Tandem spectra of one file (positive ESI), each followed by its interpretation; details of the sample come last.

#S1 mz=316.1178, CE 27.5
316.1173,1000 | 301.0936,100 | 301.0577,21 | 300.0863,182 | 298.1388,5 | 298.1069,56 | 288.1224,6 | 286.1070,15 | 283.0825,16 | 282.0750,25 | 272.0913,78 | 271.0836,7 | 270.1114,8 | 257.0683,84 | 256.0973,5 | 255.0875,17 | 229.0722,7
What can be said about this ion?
C17H18NO5+; most likely C17H17NO5 as [M+H]+. No structure assigned. (p = 0.96).
Annotated peaks: 316.1173 = precursor; 301.0936 = C16H15NO5+•; 300.0863 = C16H14NO5+ (CH4 lost); 298.1069 = C17H16NO4+ (H2O lost); 286.1070 = C16H16NO4+ (CH2O lost); 272.0913 = C15H14NO4+ (C2H4O lost); 257.0683 = C14H11NO4+•

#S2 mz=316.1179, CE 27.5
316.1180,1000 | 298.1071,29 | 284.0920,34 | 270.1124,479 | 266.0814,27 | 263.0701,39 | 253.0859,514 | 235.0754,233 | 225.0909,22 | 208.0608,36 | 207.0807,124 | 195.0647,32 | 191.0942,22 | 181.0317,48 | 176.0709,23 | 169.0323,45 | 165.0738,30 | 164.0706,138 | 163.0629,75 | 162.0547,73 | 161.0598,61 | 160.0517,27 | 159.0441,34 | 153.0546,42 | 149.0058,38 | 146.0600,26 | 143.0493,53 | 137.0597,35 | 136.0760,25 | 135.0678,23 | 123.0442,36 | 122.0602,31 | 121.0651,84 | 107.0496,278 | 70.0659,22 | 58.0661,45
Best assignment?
C17H18NO5+; most likely C17H17NO5 as [M+H]+. No structure assigned. (p = 0.95).
Annotated peaks: 316.1180 = precursor; 298.1071 = C17H16NO4+ (H2O lost); 284.0920 = C16H14NO4+ (CH4O lost); 270.1124 = C16H16NO3+ (CH2O2 lost); 266.0814 = C16H12NO3+ (CH6O2 lost); 263.0701 = C17H11O3+ (2 H2O + NH3 lost); 253.0859 = C16H13O3+ (CH5NO2 lost); 235.0754 = C16H11O2+ (CH7NO3 lost); 225.0909 = C15H13O2+ (C2H5NO3 lost); 208.0608 = C10H10NO4+; 207.0807 = C15H11O+; 195.0647 = C10H11O4+; 176.0709 = C10H10NO2+; 164.0706 = C9H10NO2+; 163.0629 = C9H9NO2+•; 162.0547 = C9H8NO2+; 161.0598 = C10H9O2+; 159.0441 = C10H7O2+; 153.0546 = C8H9O3+; 146.0600 = C9H8NO+; 143.0493 = C10H7O+; 137.0597 = C8H9O2+; 136.0760 = C8H10NO+; 123.0442 = C7H7O2+; 122.0602 = C7H8NO+; 121.0651 = C8H9O+; 107.0496 = C7H7O+; 70.0659 = C4H8N+; 58.0661 = C3H8N+
Chance of each structure for C17H17NO5 [M+H]+: O=C(O)C1Cc2cc(O)c(O)cc2C(Cc2ccc(O)cc2)N1: 0.24; O=C(O)C1(Cc2ccc(O)cc2)NCCc2cc(O)c(O)cc21 (in silico): 0.04; something else: 0.72

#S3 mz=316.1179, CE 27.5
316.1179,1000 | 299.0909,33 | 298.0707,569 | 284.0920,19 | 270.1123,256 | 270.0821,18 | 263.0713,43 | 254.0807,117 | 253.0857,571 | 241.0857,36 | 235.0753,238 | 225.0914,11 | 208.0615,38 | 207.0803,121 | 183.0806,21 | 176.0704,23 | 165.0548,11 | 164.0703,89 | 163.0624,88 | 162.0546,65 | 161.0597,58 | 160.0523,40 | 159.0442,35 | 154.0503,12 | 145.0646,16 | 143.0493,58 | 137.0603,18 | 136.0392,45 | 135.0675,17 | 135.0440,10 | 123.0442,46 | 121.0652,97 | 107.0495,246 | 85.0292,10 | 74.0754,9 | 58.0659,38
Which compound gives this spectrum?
C17H18NO5+; most likely C17H17NO5 as [M+H]+. No structure assigned. (p = 0.94).
Annotated peaks: 316.1179 = precursor; 299.0909 = C17H15O5+ (NH3 lost); 270.1123 = C16H16NO3+ (CH2O2 lost); 263.0713 = C17H11O3+ (2 H2O + NH3 lost); 254.0807 = C15H12NO3+ (C2H6O2 lost); 253.0857 = C16H13O3+ (CH5NO2 lost); 241.0857 = C15H13O3+ (C2H5NO2 lost); 235.0753 = C16H11O2+ (CH7NO3 lost); 208.0615 = C10H10NO4+; 207.0803 = C15H11O+; 176.0704 = C10H10NO2+; 164.0703 = C9H10NO2+; 163.0624 = C9H9NO2+•; 162.0546 = C9H8NO2+; 161.0597 = C10H9O2+; 159.0442 = C10H7O2+; 143.0493 = C10H7O+; 136.0392 = C7H6NO2+; 123.0442 = C7H7O2+; 121.0652 = C8H9O+; 107.0495 = C7H7O+; 58.0659 = C3H8N+
Chance of each structure for C17H17NO5 [M+H]+: O=C(O)C1Cc2cc(O)c(O)cc2C(Cc2ccc(O)cc2)N1: 0.24; O=C(O)C1(Cc2ccc(O)cc2)NCCc2cc(O)c(O)cc21 (in silico): 0.04; something else: 0.72

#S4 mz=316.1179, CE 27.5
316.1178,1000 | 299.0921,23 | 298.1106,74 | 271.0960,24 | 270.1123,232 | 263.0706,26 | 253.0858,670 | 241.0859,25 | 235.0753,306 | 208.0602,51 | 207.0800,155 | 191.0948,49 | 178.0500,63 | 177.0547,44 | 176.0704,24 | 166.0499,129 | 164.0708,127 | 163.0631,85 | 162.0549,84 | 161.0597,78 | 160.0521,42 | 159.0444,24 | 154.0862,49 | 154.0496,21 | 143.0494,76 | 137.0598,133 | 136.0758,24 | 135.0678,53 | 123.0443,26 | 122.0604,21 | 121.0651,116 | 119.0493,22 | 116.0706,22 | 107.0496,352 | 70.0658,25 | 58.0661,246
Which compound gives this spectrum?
C17H18NO5+; most likely C17H17NO5 as [M+H]+. No structure assigned. (p = 0.93).
Annotated peaks: 316.1178 = precursor; 270.1123 = C16H16NO3+ (CH2O2 lost); 253.0858 = C16H13O3+ (CH5NO2 lost); 235.0753 = C16H11O2+ (CH7NO3 lost); 208.0602 = C10H10NO4+; 207.0800 = C15H11O+; 178.0500 = C9H8NO3+; 177.0547 = C10H9O3+; 166.0499 = C8H8NO3+; 164.0708 = C9H10NO2+; 163.0631 = C9H9NO2+•; 162.0549 = C9H8NO2+; 161.0597 = C10H9O2+; 154.0862 = C8H12NO2+; 143.0494 = C10H7O+; 137.0598 = C8H9O2+; 121.0651 = C8H9O+; 107.0496 = C7H7O+; 58.0661 = C3H8N+
Chance of each structure for C17H17NO5 [M+H]+: O=C(O)C1Cc2cc(O)c(O)cc2C(Cc2ccc(O)cc2)N1: 0.23; O=C(O)C1(Cc2ccc(O)cc2)NCCc2cc(O)c(O)cc21 (in silico): 0.04; something else: 0.73

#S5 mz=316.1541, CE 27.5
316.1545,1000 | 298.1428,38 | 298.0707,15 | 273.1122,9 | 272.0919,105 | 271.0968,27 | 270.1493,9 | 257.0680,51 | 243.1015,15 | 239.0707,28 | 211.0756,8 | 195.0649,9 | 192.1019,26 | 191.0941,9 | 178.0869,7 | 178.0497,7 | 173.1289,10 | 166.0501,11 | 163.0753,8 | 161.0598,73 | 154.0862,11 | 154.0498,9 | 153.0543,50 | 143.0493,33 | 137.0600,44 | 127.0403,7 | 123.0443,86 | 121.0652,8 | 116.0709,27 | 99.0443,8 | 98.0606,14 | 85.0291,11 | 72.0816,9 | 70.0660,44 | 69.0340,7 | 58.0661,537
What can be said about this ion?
C18H22NO4+; most likely C18H22NO4 as [M]+. No structure assigned. (p = 0.96).
Annotated peaks: 316.1545 = precursor; 298.1428 = C18H20NO3+ (H2O lost); 272.0919 = C15H14NO4+ (C3H8 lost); 271.0968 = C16H15O4+ (C2H7N lost); 239.0707 = C15H11O3+ (C3H11NO lost); 192.1019 = C11H14NO2+; 161.0598 = C10H9O2+; 153.0543 = C8H9O3+; 143.0493 = C10H7O+; 137.0600 = C8H9O2+; 123.0443 = C7H7O2+; 116.0709 = C5H10NO2+; 70.0660 = C4H8N+; 58.0661 = C3H8N+
Chance of each structure for C18H22NO4 [M]+: C[N+]1(C)CCc2cc(O)c(O)cc2C1Cc1ccc(O)c(O)c1: 0.48; something else: 0.52

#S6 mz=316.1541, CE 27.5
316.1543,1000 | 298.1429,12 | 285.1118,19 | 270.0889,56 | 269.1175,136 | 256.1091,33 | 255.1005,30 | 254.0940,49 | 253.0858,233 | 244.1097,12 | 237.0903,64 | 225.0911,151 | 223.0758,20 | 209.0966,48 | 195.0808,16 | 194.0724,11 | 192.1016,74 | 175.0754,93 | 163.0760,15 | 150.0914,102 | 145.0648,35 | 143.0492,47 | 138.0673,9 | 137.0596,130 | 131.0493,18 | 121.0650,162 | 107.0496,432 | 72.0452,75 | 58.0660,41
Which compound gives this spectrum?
C18H22NO4+; most likely C18H21NO4 as [M+H]+. No structure assigned. (p = 0.84).
Annotated peaks: 316.1543 = precursor; 285.1118 = C17H17O4+ (CH5N lost); 270.0889 = C16H14O4+•; 269.1175 = C17H17O3+ (CH5NO lost); 254.0940 = C16H14O3+•; 253.0858 = C16H13O3+ (C2H9NO lost); 237.0903 = C16H13O2+ (C2H9NO2 lost); 225.0911 = C15H13O2+ (C3H9NO2 lost); 223.0758 = C15H11O2+ (C3H11NO2 lost); 209.0966 = C15H13O+; 192.1016 = C11H14NO2+; 175.0754 = C11H11O2+; 150.0914 = C9H12NO+; 145.0648 = C10H9O+; 143.0492 = C10H7O+; 137.0596 = C8H9O2+; 131.0493 = C9H7O+; 121.0650 = C8H9O+; 107.0496 = C7H7O+; 72.0452 = C3H6NO+; 58.0660 = C3H8N+

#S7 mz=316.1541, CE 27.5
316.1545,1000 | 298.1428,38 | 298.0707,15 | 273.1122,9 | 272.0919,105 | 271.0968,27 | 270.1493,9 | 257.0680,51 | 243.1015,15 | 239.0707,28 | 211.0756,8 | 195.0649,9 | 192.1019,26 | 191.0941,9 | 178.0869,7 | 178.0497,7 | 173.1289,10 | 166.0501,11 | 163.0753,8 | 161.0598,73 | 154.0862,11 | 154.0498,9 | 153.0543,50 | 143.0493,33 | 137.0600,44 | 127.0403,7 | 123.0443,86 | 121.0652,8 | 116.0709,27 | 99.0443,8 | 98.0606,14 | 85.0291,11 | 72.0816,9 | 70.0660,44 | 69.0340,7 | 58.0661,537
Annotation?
C18H22NO4+; most likely C18H22NO4 as [M]+. No structure assigned. (p = 0.96).
Annotated peaks: 316.1545 = precursor; 298.1428 = C18H20NO3+ (H2O lost); 272.0919 = C15H14NO4+ (C3H8 lost); 271.0968 = C16H15O4+ (C2H7N lost); 239.0707 = C15H11O3+ (C3H11NO lost); 192.1019 = C11H14NO2+; 161.0598 = C10H9O2+; 153.0543 = C8H9O3+; 143.0493 = C10H7O+; 137.0600 = C8H9O2+; 123.0443 = C7H7O2+; 116.0709 = C5H10NO2+; 70.0660 = C4H8N+; 58.0661 = C3H8N+
Chance of each structure for C18H22NO4 [M]+: C[N+]1(C)CCc2cc(O)c(O)cc2C1Cc1ccc(O)c(O)c1: 0.48; something else: 0.52

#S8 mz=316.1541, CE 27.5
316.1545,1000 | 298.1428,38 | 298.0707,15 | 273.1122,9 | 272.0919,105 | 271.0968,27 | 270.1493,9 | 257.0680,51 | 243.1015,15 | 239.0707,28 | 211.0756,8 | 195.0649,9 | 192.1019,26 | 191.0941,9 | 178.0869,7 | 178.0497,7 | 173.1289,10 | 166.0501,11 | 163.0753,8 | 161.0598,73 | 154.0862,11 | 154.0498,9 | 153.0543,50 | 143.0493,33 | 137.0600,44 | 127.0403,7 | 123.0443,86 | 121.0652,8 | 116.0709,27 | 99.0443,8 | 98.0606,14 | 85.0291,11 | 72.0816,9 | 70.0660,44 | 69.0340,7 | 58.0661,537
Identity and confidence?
C18H22NO4+; most likely C18H22NO4 as [M]+. No structure assigned. (p = 0.96).
Annotated peaks: 316.1545 = precursor; 298.1428 = C18H20NO3+ (H2O lost); 272.0919 = C15H14NO4+ (C3H8 lost); 271.0968 = C16H15O4+ (C2H7N lost); 239.0707 = C15H11O3+ (C3H11NO lost); 192.1019 = C11H14NO2+; 161.0598 = C10H9O2+; 153.0543 = C8H9O3+; 143.0493 = C10H7O+; 137.0600 = C8H9O2+; 123.0443 = C7H7O2+; 116.0709 = C5H10NO2+; 70.0660 = C4H8N+; 58.0661 = C3H8N+
Chance of each structure for C18H22NO4 [M]+: C[N+]1(C)CCc2cc(O)c(O)cc2C1Cc1ccc(O)c(O)c1: 0.48; something else: 0.52

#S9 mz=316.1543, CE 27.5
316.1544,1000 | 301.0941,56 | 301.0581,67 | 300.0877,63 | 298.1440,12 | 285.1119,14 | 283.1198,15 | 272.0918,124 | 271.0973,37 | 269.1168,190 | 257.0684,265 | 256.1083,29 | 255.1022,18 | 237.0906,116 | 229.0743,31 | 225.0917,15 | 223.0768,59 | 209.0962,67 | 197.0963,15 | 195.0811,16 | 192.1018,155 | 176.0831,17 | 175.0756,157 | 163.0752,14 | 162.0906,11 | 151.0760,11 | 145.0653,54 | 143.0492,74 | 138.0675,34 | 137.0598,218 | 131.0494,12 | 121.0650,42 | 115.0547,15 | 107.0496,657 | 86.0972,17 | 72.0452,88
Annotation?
C18H22NO4+; most likely C18H21NO4 as [M+H]+. No structure assigned. (p = 0.93).
Annotated peaks: 316.1544 = precursor; 272.0918 = C15H14NO4+ (C3H8 lost); 271.0973 = C16H15O4+ (C2H7N lost); 269.1168 = C17H17O3+ (CH5NO lost); 237.0906 = C16H13O2+ (C2H9NO2 lost); 209.0962 = C15H13O+; 192.1018 = C11H14NO2+; 175.0756 = C11H11O2+; 145.0653 = C10H9O+; 143.0492 = C10H7O+; 137.0598 = C8H9O2+; 121.0650 = C8H9O+; 107.0496 = C7H7O+; 72.0452 = C3H6NO+

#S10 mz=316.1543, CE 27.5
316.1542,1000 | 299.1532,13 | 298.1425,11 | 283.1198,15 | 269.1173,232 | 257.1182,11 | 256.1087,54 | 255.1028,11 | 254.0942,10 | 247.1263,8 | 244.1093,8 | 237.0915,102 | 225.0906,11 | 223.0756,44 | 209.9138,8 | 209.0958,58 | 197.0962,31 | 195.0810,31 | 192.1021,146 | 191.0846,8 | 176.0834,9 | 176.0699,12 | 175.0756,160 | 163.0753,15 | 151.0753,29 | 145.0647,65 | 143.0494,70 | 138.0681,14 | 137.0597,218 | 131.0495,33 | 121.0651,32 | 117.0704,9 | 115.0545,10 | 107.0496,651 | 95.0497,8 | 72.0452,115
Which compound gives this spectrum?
C18H22NO4+; most likely C18H21NO4 as [M+H]+. No structure assigned. Class: Isoquinolines and derivatives. (p = 0.96).
Annotated peaks: 316.1542 = precursor; 269.1173 = C17H17O3+ (CH5NO lost); 237.0915 = C16H13O2+ (C2H9NO2 lost); 223.0756 = C15H11O2+ (C3H11NO2 lost); 209.0958 = C15H13O+; 197.0962 = C14H13O+; 195.0810 = C14H11O+; 192.1021 = C11H14NO2+; 175.0756 = C11H11O2+; 151.0753 = C9H11O2+; 145.0647 = C10H9O+; 143.0494 = C10H7O+; 137.0597 = C8H9O2+; 131.0495 = C9H7O+; 121.0651 = C8H9O+; 107.0496 = C7H7O+; 72.0452 = C3H6NO+

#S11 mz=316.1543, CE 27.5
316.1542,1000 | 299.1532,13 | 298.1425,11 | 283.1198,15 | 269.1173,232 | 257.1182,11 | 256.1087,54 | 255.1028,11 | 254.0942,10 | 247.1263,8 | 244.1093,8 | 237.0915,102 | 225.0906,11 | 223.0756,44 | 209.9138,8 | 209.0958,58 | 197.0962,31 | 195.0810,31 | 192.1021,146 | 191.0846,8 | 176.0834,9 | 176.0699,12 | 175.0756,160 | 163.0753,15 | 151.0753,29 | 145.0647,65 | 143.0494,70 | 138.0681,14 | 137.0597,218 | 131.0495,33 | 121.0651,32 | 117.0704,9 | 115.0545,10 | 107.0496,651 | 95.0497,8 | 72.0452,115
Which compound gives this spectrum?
C18H22NO4+; most likely C18H21NO4 as [M+H]+. No structure assigned. Class: Isoquinolines and derivatives. (p = 0.96).
Annotated peaks: 316.1542 = precursor; 269.1173 = C17H17O3+ (CH5NO lost); 237.0915 = C16H13O2+ (C2H9NO2 lost); 223.0756 = C15H11O2+ (C3H11NO2 lost); 209.0958 = C15H13O+; 197.0962 = C14H13O+; 195.0810 = C14H11O+; 192.1021 = C11H14NO2+; 175.0756 = C11H11O2+; 151.0753 = C9H11O2+; 145.0647 = C10H9O+; 143.0494 = C10H7O+; 137.0597 = C8H9O2+; 131.0495 = C9H7O+; 121.0651 = C8H9O+; 107.0496 = C7H7O+; 72.0452 = C3H6NO+

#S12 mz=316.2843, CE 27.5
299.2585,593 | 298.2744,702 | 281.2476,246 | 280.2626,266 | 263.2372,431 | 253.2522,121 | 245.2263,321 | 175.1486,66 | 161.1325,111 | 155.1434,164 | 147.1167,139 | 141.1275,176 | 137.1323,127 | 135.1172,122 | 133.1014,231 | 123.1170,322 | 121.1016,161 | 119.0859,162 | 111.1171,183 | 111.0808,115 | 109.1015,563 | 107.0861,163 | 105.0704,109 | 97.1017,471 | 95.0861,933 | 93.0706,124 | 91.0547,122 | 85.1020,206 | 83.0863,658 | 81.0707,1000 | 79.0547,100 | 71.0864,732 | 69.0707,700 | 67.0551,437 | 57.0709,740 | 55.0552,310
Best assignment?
Ion formula C18H38NO3+; adduct and structure open. (p = 1.00).
Annotated peaks: 299.2585 = C18H35O3+ (NH3 lost); 298.2744 = C18H36NO2+ (H2O lost); 281.2476 = C18H33O2+ (H2O + NH3 lost); 280.2626 = C18H34NO+ (2 H2O lost); 263.2372 = C18H31O+ (2 H2O + NH3 lost); 253.2522 = C17H33O+ (CH5NO2 lost); 245.2263 = C18H29+ (H9NO3 lost); 161.1325 = C12H17+; 155.1434 = C10H19O+; 147.1167 = C11H15+; 141.1275 = C9H17O+; 137.1323 = C10H17+; 135.1172 = C10H15+; 133.1014 = C10H13+; 123.1170 = C9H15+; 121.1016 = C9H13+; 119.0859 = C9H11+; 111.1171 = C8H15+; 111.0808 = C7H11O+; 109.1015 = C8H13+; 107.0861 = C8H11+; 105.0704 = C8H9+; 97.1017 = C7H13+; 95.0861 = C7H11+; 93.0706 = C7H9+; 91.0547 = C7H7+; 85.1020 = C6H13+; 83.0863 = C6H11+; 81.0707 = C6H9+; 79.0547 = C6H7+; 71.0864 = C5H11+; 69.0707 = C5H9+; 67.0551 = C5H7+; 57.0709 = C4H9+; 55.0552 = C4H7+

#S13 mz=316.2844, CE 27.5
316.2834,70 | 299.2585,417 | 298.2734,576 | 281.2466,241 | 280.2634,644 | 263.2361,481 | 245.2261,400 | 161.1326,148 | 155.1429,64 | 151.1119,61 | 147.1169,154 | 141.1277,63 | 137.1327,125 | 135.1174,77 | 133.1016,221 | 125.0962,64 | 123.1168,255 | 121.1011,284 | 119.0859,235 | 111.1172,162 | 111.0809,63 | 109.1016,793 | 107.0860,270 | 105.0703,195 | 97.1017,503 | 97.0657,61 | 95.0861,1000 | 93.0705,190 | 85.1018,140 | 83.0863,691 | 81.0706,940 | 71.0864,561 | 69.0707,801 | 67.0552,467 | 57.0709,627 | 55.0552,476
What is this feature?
Ion formula C18H38NO3+; adduct and structure open. (p = 1.00).
Annotated peaks: 316.2834 = precursor; 299.2585 = C18H35O3+ (NH3 lost); 298.2734 = C18H36NO2+ (H2O lost); 281.2466 = C18H33O2+ (H2O + NH3 lost); 280.2634 = C18H34NO+ (2 H2O lost); 263.2361 = C18H31O+ (2 H2O + NH3 lost); 245.2261 = C18H29+ (H9NO3 lost); 161.1326 = C12H17+; 155.1429 = C10H19O+; 151.1119 = C10H15O+; 147.1169 = C11H15+; 141.1277 = C9H17O+; 137.1327 = C10H17+; 135.1174 = C10H15+; 133.1016 = C10H13+; 125.0962 = C8H13O+; 123.1168 = C9H15+; 121.1011 = C9H13+; 119.0859 = C9H11+; 111.1172 = C8H15+; 111.0809 = C7H11O+; 109.1016 = C8H13+; 107.0860 = C8H11+; 105.0703 = C8H9+; 97.1017 = C7H13+; 97.0657 = C6H9O+; 95.0861 = C7H11+; 93.0705 = C7H9+; 85.1018 = C6H13+; 83.0863 = C6H11+; 81.0706 = C6H9+; 71.0864 = C5H11+; 69.0707 = C5H9+; 67.0552 = C5H7+; 57.0709 = C4H9+; 55.0552 = C4H7+

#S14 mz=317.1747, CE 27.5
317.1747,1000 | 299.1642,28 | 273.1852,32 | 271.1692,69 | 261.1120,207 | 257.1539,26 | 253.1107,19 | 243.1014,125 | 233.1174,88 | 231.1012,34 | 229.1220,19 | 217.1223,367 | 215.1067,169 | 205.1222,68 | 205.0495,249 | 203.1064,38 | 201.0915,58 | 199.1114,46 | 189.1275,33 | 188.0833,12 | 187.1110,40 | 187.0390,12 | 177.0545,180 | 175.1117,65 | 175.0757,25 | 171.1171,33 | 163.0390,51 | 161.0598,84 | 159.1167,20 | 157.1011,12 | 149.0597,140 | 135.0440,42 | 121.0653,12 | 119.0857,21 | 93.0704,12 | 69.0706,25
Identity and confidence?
Ion formula C19H25O4+; adduct and structure open. (p = 1.00).
Annotated peaks: 317.1747 = precursor; 299.1642 = C19H23O3+ (H2O lost); 273.1852 = C18H25O2+ (CO2 lost); 271.1692 = C18H23O2+ (CH2O2 lost); 261.1120 = C15H17O4+ (C4H8 lost); 257.1539 = C17H21O2+ (C2H4O2 lost); 243.1014 = C15H15O3+ (C4H10O lost); 233.1174 = C14H17O3+ (C5H8O lost); 231.1012 = C14H15O3+ (C5H10O lost); 229.1220 = C15H17O2+ (C4H8O2 lost); 217.1223 = C14H17O2+; 215.1067 = C14H15O2+; 205.1222 = C13H17O2+; 205.0495 = C11H9O4+; 203.1064 = C13H15O2+; 201.0915 = C13H13O2+; 199.1114 = C14H15O+; 189.1275 = C13H17O+; 187.1110 = C13H15O+; 177.0545 = C10H9O3+; 175.1117 = C12H15O+; 175.0757 = C11H11O2+; 171.1171 = C13H15+; 163.0390 = C9H7O3+; 161.0598 = C10H9O2+; 159.1167 = C12H15+; 149.0597 = C9H9O2+; 135.0440 = C8H7O2+; 119.0857 = C9H11+; 69.0706 = C5H9+

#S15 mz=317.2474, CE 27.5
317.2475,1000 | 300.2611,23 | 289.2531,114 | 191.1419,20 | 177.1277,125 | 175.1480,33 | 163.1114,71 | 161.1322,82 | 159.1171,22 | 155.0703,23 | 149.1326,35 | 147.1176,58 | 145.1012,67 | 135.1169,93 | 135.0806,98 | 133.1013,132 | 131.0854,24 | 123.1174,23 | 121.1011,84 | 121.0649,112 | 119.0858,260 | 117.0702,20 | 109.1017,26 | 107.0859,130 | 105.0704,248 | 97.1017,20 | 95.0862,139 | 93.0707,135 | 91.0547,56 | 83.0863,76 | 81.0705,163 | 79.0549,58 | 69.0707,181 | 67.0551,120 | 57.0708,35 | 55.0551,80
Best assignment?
Ion formula C21H33O2+; adduct and structure open. (p = 0.99).
Annotated peaks: 289.2531 = C20H33O+ (CO lost); 177.1277 = C12H17O+; 175.1480 = C13H19+; 163.1114 = C11H15O+; 161.1322 = C12H17+; 159.1171 = C12H15+; 149.1326 = C11H17+; 147.1176 = C11H15+; 145.1012 = C11H13+; 135.1169 = C10H15+; 135.0806 = C9H11O+; 133.1013 = C10H13+; 131.0854 = C10H11+; 123.1174 = C9H15+; 121.1011 = C9H13+; 121.0649 = C8H9O+; 119.0858 = C9H11+; 117.0702 = C9H9+; 109.1017 = C8H13+; 107.0859 = C8H11+; 105.0704 = C8H9+; 97.1017 = C7H13+; 95.0862 = C7H11+; 93.0707 = C7H9+; 91.0547 = C7H7+; 83.0863 = C6H11+; 81.0705 = C6H9+; 79.0549 = C6H7+; 69.0707 = C5H9+; 67.0551 = C5H7+; 57.0708 = C4H9+; 55.0551 = C4H7+

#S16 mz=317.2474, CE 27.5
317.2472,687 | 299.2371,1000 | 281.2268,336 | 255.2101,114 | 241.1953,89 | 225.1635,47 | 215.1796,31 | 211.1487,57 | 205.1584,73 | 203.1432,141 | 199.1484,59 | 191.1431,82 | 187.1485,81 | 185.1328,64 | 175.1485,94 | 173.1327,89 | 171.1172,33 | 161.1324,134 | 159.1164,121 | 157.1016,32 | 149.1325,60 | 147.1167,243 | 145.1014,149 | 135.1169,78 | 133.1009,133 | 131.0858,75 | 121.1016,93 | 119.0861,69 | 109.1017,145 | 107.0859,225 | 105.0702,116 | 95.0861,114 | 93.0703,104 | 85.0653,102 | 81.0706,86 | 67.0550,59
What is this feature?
Neutral formula C21H32O2 ([M+H]+); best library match pregnenolone, SMILES CC(=O)C1CCC2C3CC=C4CC(O)CCC4(C)C3CCC12C. Regioisomers cannot be ruled out by MS2.
Annotated peaks: 317.2472 = precursor; 299.2371 = C21H31O+ (H2O lost); 281.2268 = C21H29+ (2 H2O lost); 255.2101 = C19H27+ (C2H6O2 lost); 241.1953 = C18H25+ (C3H8O2 lost); 215.1796 = C16H23+; 199.1484 = C15H19+; 187.1485 = C14H19+; 185.1328 = C14H17+; 175.1485 = C13H19+; 173.1327 = C13H17+; 171.1172 = C13H15+; 161.1324 = C12H17+; 159.1164 = C12H15+; 157.1016 = C12H13+; 149.1325 = C11H17+; 147.1167 = C11H15+; 145.1014 = C11H13+; 135.1169 = C10H15+; 133.1009 = C10H13+; 131.0858 = C10H11+; 121.1016 = C9H13+; 119.0861 = C9H11+; 109.1017 = C8H13+; 107.0859 = C8H11+; 105.0702 = C8H9+; 95.0861 = C7H11+; 93.0703 = C7H9+; 85.0653 = C5H9O+; 81.0706 = C6H9+; 67.0550 = C5H7+

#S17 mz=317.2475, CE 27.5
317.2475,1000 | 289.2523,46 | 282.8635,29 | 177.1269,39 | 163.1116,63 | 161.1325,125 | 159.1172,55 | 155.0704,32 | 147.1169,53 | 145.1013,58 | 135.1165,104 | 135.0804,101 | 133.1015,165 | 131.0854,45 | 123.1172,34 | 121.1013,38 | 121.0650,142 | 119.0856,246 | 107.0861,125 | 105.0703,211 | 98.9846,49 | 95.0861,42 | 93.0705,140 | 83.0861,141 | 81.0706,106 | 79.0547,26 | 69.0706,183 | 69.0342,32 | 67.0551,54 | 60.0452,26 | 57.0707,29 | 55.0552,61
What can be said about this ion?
Ion formula C21H33O2+; adduct and structure open. (p = 0.99).
Annotated peaks: 317.2475 = precursor; 289.2523 = C20H33O+ (CO lost); 177.1269 = C12H17O+; 163.1116 = C11H15O+; 161.1325 = C12H17+; 159.1172 = C12H15+; 147.1169 = C11H15+; 145.1013 = C11H13+; 135.1165 = C10H15+; 135.0804 = C9H11O+; 133.1015 = C10H13+; 131.0854 = C10H11+; 123.1172 = C9H15+; 121.1013 = C9H13+; 121.0650 = C8H9O+; 119.0856 = C9H11+; 107.0861 = C8H11+; 105.0703 = C8H9+; 95.0861 = C7H11+; 93.0705 = C7H9+; 83.0861 = C6H11+; 81.0706 = C6H9+; 79.0547 = C6H7+; 69.0706 = C5H9+; 69.0342 = C4H5O+; 67.0551 = C5H7+; 57.0707 = C4H9+; 55.0552 = C4H7+

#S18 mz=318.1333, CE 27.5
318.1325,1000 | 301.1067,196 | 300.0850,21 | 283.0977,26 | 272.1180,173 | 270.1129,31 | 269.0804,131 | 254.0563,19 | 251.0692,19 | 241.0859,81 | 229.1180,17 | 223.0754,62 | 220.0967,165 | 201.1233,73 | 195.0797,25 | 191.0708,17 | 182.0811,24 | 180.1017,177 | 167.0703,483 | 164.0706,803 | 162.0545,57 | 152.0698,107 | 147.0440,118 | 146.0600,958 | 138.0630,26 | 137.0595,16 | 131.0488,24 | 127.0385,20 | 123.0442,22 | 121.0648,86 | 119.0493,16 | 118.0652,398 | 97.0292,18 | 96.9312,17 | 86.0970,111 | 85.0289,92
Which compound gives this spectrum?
Ion formula C17H20NO5+; adduct and structure open. (p = 0.99).
Annotated peaks: 318.1325 = precursor; 301.1067 = C17H17O5+ (NH3 lost); 269.0804 = C16H13O4+ (CH7NO lost); 241.0859 = C15H13O3+ (C2H7NO2 lost); 223.0754 = C15H11O2+ (C2H9NO3 lost); 220.0967 = C12H14NO3+ (C5H6O2 lost); 180.1017 = C10H14NO2+; 167.0703 = C9H11O3+; 164.0706 = C9H10NO2+; 162.0545 = C9H8NO2+; 152.0698 = C8H10NO2+; 147.0440 = C9H7O2+; 146.0600 = C9H8NO+; 121.0648 = C8H9O+; 118.0652 = C8H8N+; 86.0970 = C5H12N+; 85.0289 = C4H5O2+

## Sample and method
Study organism: Coptis chinensis
Mass spectrometer: Q Exactive
Title: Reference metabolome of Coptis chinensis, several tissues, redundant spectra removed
